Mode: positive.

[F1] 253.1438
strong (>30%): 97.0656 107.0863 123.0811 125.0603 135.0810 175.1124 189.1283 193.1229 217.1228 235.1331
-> The ion is C14H21O4+. Elutes at 854 s.
Fragment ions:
m/z 97.0656 C6H9O+
m/z 107.0863 C8H11+
m/z 123.0811 C8H11O+
m/z 125.0603 C7H9O2+
m/z 135.0810 C9H11O+
m/z 175.1124 C12H15O+
m/z 189.1283 C13H17O+
m/z 193.1229 C12H17O2+
m/z 217.1228 C14H17O2+

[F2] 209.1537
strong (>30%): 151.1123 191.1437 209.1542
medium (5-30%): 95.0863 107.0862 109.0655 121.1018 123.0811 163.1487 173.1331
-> The ion is C13H21O2+. Elutes at 857 s.
Fragment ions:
m/z 95.0863 C7H11+
m/z 107.0862 C8H11+
m/z 109.0655 C7H9O+
m/z 121.1018 C9H13+
m/z 123.0811 C8H11O+
m/z 151.1123 C10H15O+
m/z 163.1487 C12H19+
m/z 173.1331 C13H17+
m/z 191.1437 C13H19O+
m/z 209.1542 precursor

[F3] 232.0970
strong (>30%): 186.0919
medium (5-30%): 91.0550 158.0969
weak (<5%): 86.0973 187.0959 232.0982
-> Ion C13H14NO3+, likely [M+H]+ of C13H13NO3; structure open. Elutes at 858 s.
Fragment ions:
m/z 91.0550 C7H7+
m/z 158.0969 C11H12N+
m/z 186.0919 C12H12NO+
m/z 232.0982 precursor

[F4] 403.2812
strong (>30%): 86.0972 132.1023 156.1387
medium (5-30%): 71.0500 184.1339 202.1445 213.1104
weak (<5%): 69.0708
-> The ion is C20H39N2O6+. Elutes at 870 s.
Structure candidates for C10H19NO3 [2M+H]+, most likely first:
C4:0 N-Acyl Leucine, CCCC(=O)NC(CC(C)C)C(=O)O (0.21)
N-butyryl-isoleucine, CCCC(=O)NC(C(=O)O)C(C)CC (0.14)
2-(butanoylamino)hexanoic acid, CCCCC(NC(=O)CCC)C(=O)O (0.06)
something else (0.59)
Fragment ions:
m/z 71.0500 C4H7O+
m/z 86.0972 C5H12N+
m/z 132.1023 C6H14NO2+
m/z 156.1387 C9H18NO+
m/z 184.1339 C10H18NO2+
m/z 202.1445 C10H20NO3+

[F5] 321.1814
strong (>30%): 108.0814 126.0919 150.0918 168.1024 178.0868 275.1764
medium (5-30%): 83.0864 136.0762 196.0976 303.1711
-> The ion is C17H25N2O4+. Elutes at 867 s.
Fragment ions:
m/z 83.0864 C6H11+
m/z 108.0814 C7H10N+
m/z 126.0919 C7H12NO+
m/z 136.0762 C8H10NO+
m/z 150.0918 C9H12NO+
m/z 168.1024 C9H14NO2+
m/z 178.0868 C10H12NO2+
m/z 196.0976 C10H14NO3+
m/z 275.1764 C16H23N2O2+
m/z 303.1711 C17H23N2O3+

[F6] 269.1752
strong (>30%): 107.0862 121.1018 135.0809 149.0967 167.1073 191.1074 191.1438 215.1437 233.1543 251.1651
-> Ion C15H25O4+, likely [M+H]+ of C15H24O4; structure open. Elutes at 865 s.
Fragment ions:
m/z 107.0862 C8H11+
m/z 121.1018 C9H13+
m/z 135.0809 C9H11O+
m/z 149.0967 C10H13O+
m/z 167.1073 C10H15O2+
m/z 191.1074 C12H15O2+
m/z 191.1438 C13H19O+
m/z 215.1437 C15H19O+
m/z 233.1543 C15H21O2+
m/z 251.1651 C15H23O3+

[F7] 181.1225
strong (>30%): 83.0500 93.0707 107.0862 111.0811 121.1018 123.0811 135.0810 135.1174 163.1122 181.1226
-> The ion is C11H17O2+. Elutes at 867 s.
Fragment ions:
m/z 83.0500 C5H7O+
m/z 93.0707 C7H9+
m/z 107.0862 C8H11+
m/z 111.0811 C7H11O+
m/z 121.1018 C9H13+
m/z 123.0811 C8H11O+
m/z 135.0810 C9H11O+
m/z 135.1174 C10H15+
m/z 163.1122 C11H15O+
m/z 181.1226 precursor

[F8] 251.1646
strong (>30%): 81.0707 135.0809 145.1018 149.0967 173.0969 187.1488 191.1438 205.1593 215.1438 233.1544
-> Formula only (level 4): ion C15H23O3+; adduct uncertain. Co-elutes with F6, which gives this ion as a fragment: possibly formed in the source. Elutes at 865 s.
Fragment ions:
m/z 81.0707 C6H9+
m/z 135.0809 C9H11O+
m/z 145.1018 C11H13+
m/z 149.0967 C10H13O+
m/z 173.0969 C12H13O+
m/z 187.1488 C14H19+
m/z 191.1438 C13H19O+
m/z 205.1593 C14H21O+
m/z 215.1438 C15H19O+
m/z 233.1544 C15H21O2+

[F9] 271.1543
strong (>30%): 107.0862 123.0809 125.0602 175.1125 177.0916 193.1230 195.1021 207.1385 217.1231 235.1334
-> Ion formula probably C14H23O5+. Elutes at 855 s.
Fragment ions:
m/z 107.0862 C8H11+
m/z 123.0809 C8H11O+
m/z 125.0602 C7H9O2+
m/z 175.1125 C12H15O+
m/z 177.0916 C11H13O2+
m/z 193.1230 C12H17O2+
m/z 195.1021 C11H15O3+
m/z 207.1385 C13H19O2+
m/z 217.1231 C14H17O2+
m/z 235.1334 C14H19O3+

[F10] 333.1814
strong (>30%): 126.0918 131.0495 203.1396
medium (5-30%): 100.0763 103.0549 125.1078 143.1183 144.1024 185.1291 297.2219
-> Ion C18H25N2O4+, likely [M+H]+ of C18H24N2O4; structure open. Likely class: Cinnamic acids and derivatives. Elutes at 855 s.
Fragment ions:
m/z 100.0763 C5H10NO+
m/z 103.0549 C8H7+
m/z 125.1078 C7H13N2+
m/z 126.0918 C7H12NO+
m/z 131.0495 C9H7O+
m/z 143.1183 C7H15N2O+
m/z 144.1024 C7H14NO2+
m/z 185.1291 C9H17N2O2+
m/z 203.1396 C9H19N2O3+

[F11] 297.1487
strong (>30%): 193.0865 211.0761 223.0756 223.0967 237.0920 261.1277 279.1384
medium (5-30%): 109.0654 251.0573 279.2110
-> The ion is C19H21O3+. Elutes at 853 s.
Fragment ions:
m/z 109.0654 C7H9O+
m/z 193.0865 C11H13O3+
m/z 211.0761 C14H11O2+
m/z 237.0920 C16H13O2+
m/z 261.1277 C19H17O+
m/z 279.1384 C19H19O2+

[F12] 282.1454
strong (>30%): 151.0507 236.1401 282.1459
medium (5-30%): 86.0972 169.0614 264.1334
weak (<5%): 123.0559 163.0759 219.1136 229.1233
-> Ion C13H20N3O4+, likely [M+H]+ of C13H19N3O4; structure open. Likely class: Carboxylic acids and derivatives. Elutes at 861 s.
Structure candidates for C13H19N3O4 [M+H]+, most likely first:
CCC(C)C(NC(=O)c1cc(N)cc(N)c1O)C(=O)O (in silico) (0.12)
something else (0.88)
Fragment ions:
m/z 86.0972 C5H12N+
m/z 151.0507 C7H7N2O2+
m/z 169.0614 C7H9N2O3+
m/z 236.1401 C12H18N3O2+
m/z 282.1459 precursor

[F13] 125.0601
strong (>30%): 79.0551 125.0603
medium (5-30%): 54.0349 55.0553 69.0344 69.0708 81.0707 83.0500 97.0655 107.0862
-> The ion is C7H9O2+. Elutes at 868 s.
Fragment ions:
m/z 55.0553 C4H7+
m/z 69.0344 C4H5O+
m/z 69.0708 C5H9+
m/z 79.0551 C6H7+
m/z 81.0707 C6H9+
m/z 83.0500 C5H7O+
m/z 97.0655 C6H9O+
m/z 125.0603 precursor

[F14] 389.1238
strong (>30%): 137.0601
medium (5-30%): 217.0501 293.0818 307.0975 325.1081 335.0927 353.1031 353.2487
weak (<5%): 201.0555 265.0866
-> The ion is C20H21O8+. Elutes at 856 s.
Fragment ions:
m/z 137.0601 C8H9O2+
m/z 201.0555 C12H9O3+
m/z 217.0501 C12H9O4+
m/z 265.0866 C17H13O3+
m/z 293.0818 C18H13O4+
m/z 307.0975 C19H15O4+
m/z 325.1081 C19H17O5+
m/z 335.0927 C20H15O5+
m/z 353.1031 C20H17O6+

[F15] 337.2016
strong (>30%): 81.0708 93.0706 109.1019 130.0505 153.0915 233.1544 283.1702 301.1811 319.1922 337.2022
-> The ion is C19H29O5+. Elutes at 861 s.
Fragment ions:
m/z 81.0708 C6H9+
m/z 93.0706 C7H9+
m/z 109.1019 C8H13+
m/z 153.0915 C9H13O2+
m/z 233.1544 C15H21O2+
m/z 283.1702 C19H23O2+
m/z 301.1811 C19H25O3+
m/z 319.1922 C19H27O4+
m/z 337.2022 precursor

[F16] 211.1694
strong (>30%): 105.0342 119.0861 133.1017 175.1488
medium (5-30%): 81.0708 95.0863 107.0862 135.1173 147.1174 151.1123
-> Ion C13H23O2+, likely [M+H]+ of C13H22O2; structure open. Elutes at 856 s.
Fragment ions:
m/z 81.0708 C6H9+
m/z 95.0863 C7H11+
m/z 107.0862 C8H11+
m/z 133.1017 C10H13+
m/z 135.1173 C10H15+
m/z 147.1174 C11H15+
m/z 151.1123 C10H15O+
m/z 175.1488 C13H19+

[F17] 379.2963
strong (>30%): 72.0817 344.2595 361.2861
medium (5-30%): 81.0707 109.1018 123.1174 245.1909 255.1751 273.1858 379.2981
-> Ion C22H39N2O3+, likely [M+H]+ of C22H38N2O3; structure open. Elutes at 861 s.
Fragment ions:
m/z 72.0817 C4H10N+
m/z 81.0707 C6H9+
m/z 109.1018 C8H13+
m/z 123.1174 C9H15+
m/z 245.1909 C17H25O+
m/z 344.2595 C22H34NO2+
m/z 361.2861 C22H37N2O2+
m/z 379.2981 precursor

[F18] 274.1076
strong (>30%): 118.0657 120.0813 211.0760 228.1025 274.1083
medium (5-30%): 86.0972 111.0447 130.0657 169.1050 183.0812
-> Ion C15H16NO4+, likely [M+H]+ of C15H15NO4; structure open. Likely class: Carboxylic acids and derivatives. Elutes at 855 s.
Fragment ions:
m/z 111.0447 C6H7O2+
m/z 118.0657 C8H8N+
m/z 120.0813 C8H10N+
m/z 130.0657 C9H8N+
m/z 183.0812 C13H11O+
m/z 211.0760 C14H11O2+
m/z 228.1025 C14H14NO2+
m/z 274.1083 precursor

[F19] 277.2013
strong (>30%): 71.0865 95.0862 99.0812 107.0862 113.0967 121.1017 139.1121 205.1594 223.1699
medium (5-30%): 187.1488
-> Ion C14H29O5+, likely [M+H]+ of C14H28O5; structure open. Elutes at 854 s.
Fragment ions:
m/z 71.0865 C5H11+
m/z 95.0862 C7H11+
m/z 99.0812 C6H11O+
m/z 107.0862 C8H11+
m/z 113.0967 C7H13O+
m/z 121.1017 C9H13+
m/z 139.1121 C9H15O+
m/z 187.1488 C14H19+
m/z 205.1594 C14H21O+
m/z 223.1699 C14H23O2+

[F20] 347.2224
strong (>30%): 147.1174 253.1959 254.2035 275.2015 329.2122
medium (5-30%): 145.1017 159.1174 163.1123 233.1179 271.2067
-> The ion is C21H31O4+. Elutes at 859 s.
Fragment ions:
m/z 145.1017 C11H13+
m/z 147.1174 C11H15+
m/z 159.1174 C12H15+
m/z 163.1123 C11H15O+
m/z 233.1179 C14H17O3+
m/z 253.1959 C19H25+
m/z 254.2035 C19H26+•
m/z 271.2067 C19H27O+
m/z 275.2015 C18H27O2+
m/z 329.2122 C21H29O3+

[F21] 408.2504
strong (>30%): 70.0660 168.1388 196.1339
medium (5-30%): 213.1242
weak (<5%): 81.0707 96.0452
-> Ion C21H34N3O5+, likely [M+H]+ of C21H33N3O5; structure open. Elutes at 861 s.
Structure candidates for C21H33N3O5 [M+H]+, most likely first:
CC(C)CCC(=O)N1CCCC1C(=O)N1CCCC1C(=O)N1CCCC1C(=O)O (in silico) (0.20)
something else (0.80)
Fragment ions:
m/z 70.0660 C4H8N+
m/z 168.1388 C10H18NO+
m/z 196.1339 C11H18NO2+
m/z 213.1242 C10H17N2O3+

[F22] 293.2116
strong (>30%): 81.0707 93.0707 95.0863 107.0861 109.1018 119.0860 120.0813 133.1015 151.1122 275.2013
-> Precursor ion composition C18H29O3+; no structure assigned. Elutes at 864 s.
Fragment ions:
m/z 81.0707 C6H9+
m/z 93.0707 C7H9+
m/z 95.0863 C7H11+
m/z 107.0861 C8H11+
m/z 109.1018 C8H13+
m/z 119.0860 C9H11+
m/z 133.1015 C10H13+
m/z 151.1122 C10H15O+
m/z 275.2013 C18H27O2+

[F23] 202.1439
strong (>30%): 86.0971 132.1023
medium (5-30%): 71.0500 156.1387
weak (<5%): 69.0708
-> The ion is C10H20NO3+. Likely class: Carboxylic acids and derivatives. Elutes at 868 s.
Fragment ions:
m/z 71.0500 C4H7O+
m/z 86.0971 C5H12N+
m/z 132.1023 C6H14NO2+
m/z 156.1387 C9H18NO+

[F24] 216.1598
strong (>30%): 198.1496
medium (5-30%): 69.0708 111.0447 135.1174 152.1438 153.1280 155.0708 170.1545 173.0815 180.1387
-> Ion C11H22NO3+, likely [M+H]+ of C11H21NO3; structure open. Elutes at 864 s.
Fragment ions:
m/z 69.0708 C5H9+
m/z 111.0447 C6H7O2+
m/z 135.1174 C10H15+
m/z 152.1438 C10H18N+
m/z 153.1280 C10H17O+
m/z 170.1545 C10H20NO+
m/z 180.1387 C11H18NO+
m/z 198.1496 C11H20NO2+

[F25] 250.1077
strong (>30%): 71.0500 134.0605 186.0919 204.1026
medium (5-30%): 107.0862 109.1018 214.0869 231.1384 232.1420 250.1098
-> Ion C13H16NO4+, likely [M+H]+ of C13H15NO4; structure open. Elutes at 856 s.
Fragment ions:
m/z 71.0500 C4H7O+
m/z 107.0862 C8H11+
m/z 109.1018 C8H13+
m/z 134.0605 C8H8NO+
m/z 186.0919 C12H12NO+
m/z 204.1026 C12H14NO2+
m/z 214.0869 C13H12NO2+
m/z 250.1098 precursor

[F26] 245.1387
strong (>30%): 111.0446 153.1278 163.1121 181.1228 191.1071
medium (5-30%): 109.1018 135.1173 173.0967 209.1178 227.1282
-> Ion C12H21O5+, likely [M+H]+ of C12H20O5; structure open. Elutes at 867 s.
Structure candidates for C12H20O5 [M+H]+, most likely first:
4-Oxododecanedioic acid, O=C(O)CCCCCCCC(=O)CCC(=O)O (0.18)
something else (0.82)
Fragment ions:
m/z 109.1018 C8H13+
m/z 111.0446 C6H7O2+
m/z 135.1173 C10H15+
m/z 153.1278 C10H17O+
m/z 163.1121 C11H15O+
m/z 173.0967 C12H13O+
m/z 181.1228 C11H17O2+
m/z 191.1071 C12H15O2+
m/z 209.1178 C12H17O3+
m/z 227.1282 C12H19O4+

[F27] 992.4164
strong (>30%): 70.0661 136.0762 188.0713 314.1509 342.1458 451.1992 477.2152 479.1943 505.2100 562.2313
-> Tentative: Legumenin (C50H57N9O13, [M+H]+), CC(C)C1NC(=O)C2NC(=O)C(Cc3ccc(O)cc3)NC(=O)C3CCCN3C(=O)C3CC(Oc4ccc(cc4)CC(NC1=O)C(=O)NC(C(C)O)C(=O)NC(C(=O)O)Cc1cn2c2ccccc12)C(=O)N3, or a close isomer. Elutes at 868 s.
Fragment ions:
m/z 70.0661 C4H8N+
m/z 136.0762 C8H10NO+
m/z 188.0713 C11H10NO2+
m/z 314.1509 C17H20N3O3+
m/z 342.1458 C18H20N3O4+

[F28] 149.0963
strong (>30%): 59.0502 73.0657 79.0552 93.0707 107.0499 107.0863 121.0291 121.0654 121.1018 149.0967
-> The ion is C10H13O+. Elutes at 866 s.
Fragment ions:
m/z 59.0502 C3H7O+
m/z 73.0657 C4H9O+
m/z 79.0552 C6H7+
m/z 93.0707 C7H9+
m/z 107.0499 C7H7O+
m/z 107.0863 C8H11+
m/z 121.0654 C8H9O+
m/z 121.1018 C9H13+
m/z 149.0967 precursor

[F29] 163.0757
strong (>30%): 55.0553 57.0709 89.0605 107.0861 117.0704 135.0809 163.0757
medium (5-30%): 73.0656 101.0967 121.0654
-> The ion is C10H11O2+. Elutes at 862 s.
Fragment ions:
m/z 55.0553 C4H7+
m/z 107.0861 C8H11+
m/z 117.0704 C9H9+
m/z 121.0654 C8H9O+
m/z 135.0809 C9H11O+
m/z 163.0757 precursor

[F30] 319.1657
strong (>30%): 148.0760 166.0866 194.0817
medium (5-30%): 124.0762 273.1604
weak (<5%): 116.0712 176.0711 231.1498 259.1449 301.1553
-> Ion C17H23N2O4+, likely [M+H]+ of C17H22N2O4; structure open. Elutes at 862 s.
Fragment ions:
m/z 124.0762 C7H10NO+
m/z 148.0760 C9H10NO+
m/z 166.0866 C9H12NO2+
m/z 194.0817 C10H12NO3+
m/z 231.1498 C14H19N2O+
m/z 273.1604 C16H21N2O2+
m/z 301.1553 C17H21N2O3+

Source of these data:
Sample origin: Mus musculus
Mass spectrometer: Q-Exactive
Study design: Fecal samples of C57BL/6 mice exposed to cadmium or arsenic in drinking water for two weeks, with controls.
Sample: method: nanoLC Q-Exactive positive DDA; time: 2 weeks exposure; medium: drinking water; strain: C57BL/6; material: feces
Project: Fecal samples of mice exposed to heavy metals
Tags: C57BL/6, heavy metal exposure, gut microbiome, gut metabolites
